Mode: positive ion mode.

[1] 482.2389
MAJOR (> 15 %) at m/z 103.0392 [C4H7O3+],117.0546 [C5H9O3+],369.1706 [C22H25O5+],383.1860 [C23H27O5+],387.1859,401.2018,415.1825,429.1919 [C24H29O7+],447.1606,447.2119.
-> C24H36NO9+; most likely C24H32O9 as [M+NH4]+. No structure assigned. Observed at 6.7 min.

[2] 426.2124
MAJOR (> 15 %) at m/z 285.1489 [C18H21O3+],313.1440 [C19H21O4+],331.1547 [C19H23O5+],345.1703 [C20H25O5+],359.1497 [C20H23O6+],363.1811 [C20H27O6+],373.1647 [C21H25O6+],377.1605 [C20H25O7+],391.1757 [C21H27O7+],409.1868 [C21H29O8+].
-> C21H32NO8+; most likely C21H28O8 as [M+NH4]+. No structure assigned. Observed at 6.8 min.

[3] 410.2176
MAJOR (> 15 %) at m/z 315.1230 [C18H19O5+],315.1596 [C19H23O4+],329.1754 [C20H25O4+],347.1491 [C19H23O6+],347.1866 [C20H27O5+],357.1707 [C21H25O5+],375.1431,375.1814 [C21H27O6+],393.1536,393.1927.
-> C21H32NO7+; most likely C21H28O7 as [M+NH4]+. No structure assigned. Observed at 6.8 min.

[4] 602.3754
MAJOR (> 15 %) at m/z 89.0599 [C4H9O2+],99.0442 [C5H7O2+],99.0806 [C6H11O+],133.0861 [C6H13O3+].
MINOR (≤ 15 %) at m/z 81.0702 [C6H9+],87.0443 [C4H7O2+],143.1069 [C8H15O2+],177.1125 [C8H17O4+],303.1807 [C15H27O6+],585.3490 [C27H53O13+].
-> C27H56NO13+; most likely C27H52O13 as [M+NH4]+. No structure assigned. Observed at 6.8 min.

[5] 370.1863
MAJOR (> 15 %) at m/z 275.1278 [C16H19O4+],289.1439 [C17H21O4+],293.1388 [C16H21O5+],307.1542 [C17H23O5+],317.1383 [C18H21O5+],317.1751,321.1336 [C17H21O6+],335.1491 [C18H23O6+],335.1862,353.1595 [C18H25O7+].
-> C18H28NO7+; most likely C18H24O7 as [M+NH4]+. No structure assigned. Observed at 6.8 min.

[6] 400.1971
MAJOR (> 15 %) at m/z 259.1332 [C16H19O3+],287.1282 [C17H19O4+],305.1387 [C17H21O5+],319.1543 [C18H23O5+],333.1333 [C18H21O6+],337.1649 [C18H25O6+],347.1490 [C19H23O6+],351.1442 [C18H23O7+],365.1596 [C19H25O7+],383.1701 [C19H27O8+].
-> C19H30NO8+; most likely C19H26O8 as [M+NH4]+. No structure assigned. Observed at 6.8 min.

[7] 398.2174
MAJOR (> 15 %) at m/z 303.1229 [C17H19O5+],303.1594 [C18H23O4+],317.1752 [C19H25O4+],335.1490 [C18H23O6+],345.1702 [C20H25O5+],349.1282,363.1431,363.1810 [C20H27O6+],381.1538,381.1924 [C20H29O7+].
-> C20H32NO7+; most likely C20H28O7 as [M+NH4]+. No structure assigned. Observed at 6.8 min.

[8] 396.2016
MAJOR (> 15 %) at m/z 255.1383 [C17H19O2+],297.1489 [C19H21O3+],301.1439 [C18H21O4+],315.1595 [C19H23O4+],319.1547 [C18H23O5+],333.1700 [C19H25O5+],343.1544 [C20H23O5+],347.1497 [C19H23O6+],361.1651 [C20H25O6+],379.1758 [C20H27O7+].
-> C20H30NO7+; most likely C20H26O7 as [M+NH4]+. No structure assigned. Observed at 6.8 min.

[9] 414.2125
MAJOR (> 15 %) at m/z 89.0599 [C4H9O2+],99.0442 [C5H7O2+],301.1438 [C18H21O4+],319.1545 [C18H23O5+],333.1702 [C19H25O5+],347.1494 [C19H23O6+],351.1814 [C19H27O6+],361.1649 [C20H25O6+],365.1604 [C19H25O7+],379.1756 [C20H27O7+].
-> C20H32NO8+; most likely C20H28O8 as [M+NH4]+. No structure assigned. Observed at 6.8 min.

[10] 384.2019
MAJOR (> 15 %) at m/z 271.1332 [C17H19O3+],289.1439 [C17H21O4+],303.1595 [C18H23O4+],307.1542 [C17H23O5+],317.1388 [C18H21O5+],321.1701 [C18H25O5+],331.1544 [C19H23O5+],335.1495 [C18H23O6+],349.1649 [C19H25O6+],367.1759 [C19H27O7+].
-> C19H30NO7+; most likely C19H26O7 as [M+NH4]+. No structure assigned. Observed at 6.8 min.

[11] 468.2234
MAJOR (> 15 %) at m/z 355.1542 [C21H23O5+],369.1700 [C22H25O5+],373.1653 [C21H25O6+],387.1808 [C22H27O6+],401.1603 [C22H25O7+],405.1949,415.1697,419.1744,433.1859 [C23H29O8+],451.1993.
-> C23H34NO9+; most likely C23H30O9 as [M+NH4]+. No structure assigned. Observed at 6.8 min.

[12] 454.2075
MAJOR (> 15 %) at m/z 359.1489 [C20H23O6+],373.1642 [C21H25O6+],373.2026,387.1410,391.1749 [C21H27O7+],401.1584,401.1974,419.1700 [C22H27O8+],419.2113,437.1768.
-> C22H32NO9+; most likely C22H28O9 as [M+NH4]+. No structure assigned. Observed at 6.8 min.

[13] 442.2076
MAJOR (> 15 %) at m/z 101.0599 [C5H9O2+],329.1386 [C19H21O5+],347.1494 [C19H23O6+],361.1650 [C20H25O6+],375.1443 [C20H23O7+],379.1756 [C20H27O7+],389.1592 [C21H25O7+],393.1543 [C20H25O8+],407.1701 [C21H27O8+],425.1801 [C21H29O9+].
-> C21H32NO9+; most likely C21H28O9 as [M+NH4]+. No structure assigned. Observed at 6.8 min.

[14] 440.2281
MAJOR (> 15 %) at m/z 327.1595 [C20H23O4+],341.1754 [C21H25O4+],345.1334 [C19H21O6+],345.1706 [C20H25O5+],359.1864 [C21H27O5+],387.1809 [C22H27O6+],405.1530,405.1920 [C22H29O7+],423.1540,423.2047.
-> C22H34NO8+; most likely C22H30O8 as [M+NH4]+. No structure assigned. Observed at 6.8 min.

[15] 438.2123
MAJOR (> 15 %) at m/z 325.1440 [C20H21O4+],339.1597 [C21H23O4+],343.1545 [C20H23O5+],357.1702 [C21H25O5+],371.1495 [C21H23O6+],375.1810 [C21H27O6+],385.1643 [C22H25O6+],389.1614,403.1756 [C22H27O7+],421.1883.
-> C22H32NO8+; most likely C22H28O8 as [M+NH4]+. No structure assigned. Observed at 6.8 min.

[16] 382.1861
MAJOR (> 15 %) at m/z 287.1281 [C17H19O4+],301.1437 [C18H21O4+],301.1799,319.1542 [C18H23O5+],329.1384 [C19H21O5+],329.1752,347.1488 [C19H23O6+],347.1864,365.1593 [C19H25O7+],365.1973.
-> C19H28NO7+; most likely C19H24O7 as [M+NH4]+. No structure assigned. Observed at 6.9 min.

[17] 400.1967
MAJOR (> 15 %) at m/z 259.1333 [C16H19O3+],287.1282 [C17H19O4+],305.1389 [C17H21O5+],319.1544 [C18H23O5+],333.1334 [C18H21O6+],337.1650 [C18H25O6+],347.1490 [C19H23O6+],351.1442 [C18H23O7+],365.1596 [C19H25O7+],383.1701 [C19H27O8+].
-> C19H30NO8+; most likely C19H26O8 as [M+NH4]+. No structure assigned. Observed at 6.9 min.

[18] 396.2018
MAJOR (> 15 %) at m/z 269.1541 [C18H21O2+],283.1331 [C18H19O3+],301.1440 [C18H21O4+],315.1595 [C19H23O4+],329.1388 [C19H21O5+],333.1700 [C19H25O5+],343.1542 [C20H23O5+],347.1499 [C19H23O6+],361.1650 [C20H25O6+],379.1761 [C20H27O7+].
-> C20H30NO7+; most likely C20H26O7 as [M+NH4]+. No structure assigned. Observed at 6.9 min.

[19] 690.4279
MAJOR (> 15 %) at m/z 89.0599 [C4H9O2+],99.0442 [C5H7O2+],133.0861 [C6H13O3+].
MINOR (≤ 15 %) at m/z 81.0701 [C6H9+],87.0442 [C4H7O2+],99.0805 [C6H11O+],117.0548 [C5H9O3+],143.0707,177.1125 [C8H17O4+],673.3996.
-> C31H64NO15+; most likely C31H60O15 as [M+NH4]+. No structure assigned. Observed at 6.9 min.
Structure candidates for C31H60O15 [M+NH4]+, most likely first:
- C#CCOCCOCCOCCOCCOCCOCCOCCOCCOCCOCCOCCOCCOCCOCCO 19%
- C=CC(=O)OCCOCCOCCOCCOCCOCCOCCOCCOCCOCCOCCOCCOCCOCC 6%
- something else 75%

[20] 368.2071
MAJOR (> 15 %) at m/z 245.1540 [C16H21O2+],273.1488 [C17H21O3+],287.1646 [C18H23O3+],305.1388 [C17H21O5+],305.1752 [C18H25O4+],315.1595 [C19H23O4+],333.1330,333.1701 [C19H25O5+],351.1438,351.1809 [C19H27O6+].
-> C19H30NO6+; most likely C19H26O6 as [M+NH4]+. No structure assigned. Observed at 6.9 min.

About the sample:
Source given for the study: environmental samples
Instrument: Q Exactive
Study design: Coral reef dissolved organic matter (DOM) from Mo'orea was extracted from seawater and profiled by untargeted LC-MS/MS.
Run details: setting: coral reef, Mo'orea; method: Q Exactive LC-MS/MS, PPL extract; material: seawater DOM (PPL extract)
Study: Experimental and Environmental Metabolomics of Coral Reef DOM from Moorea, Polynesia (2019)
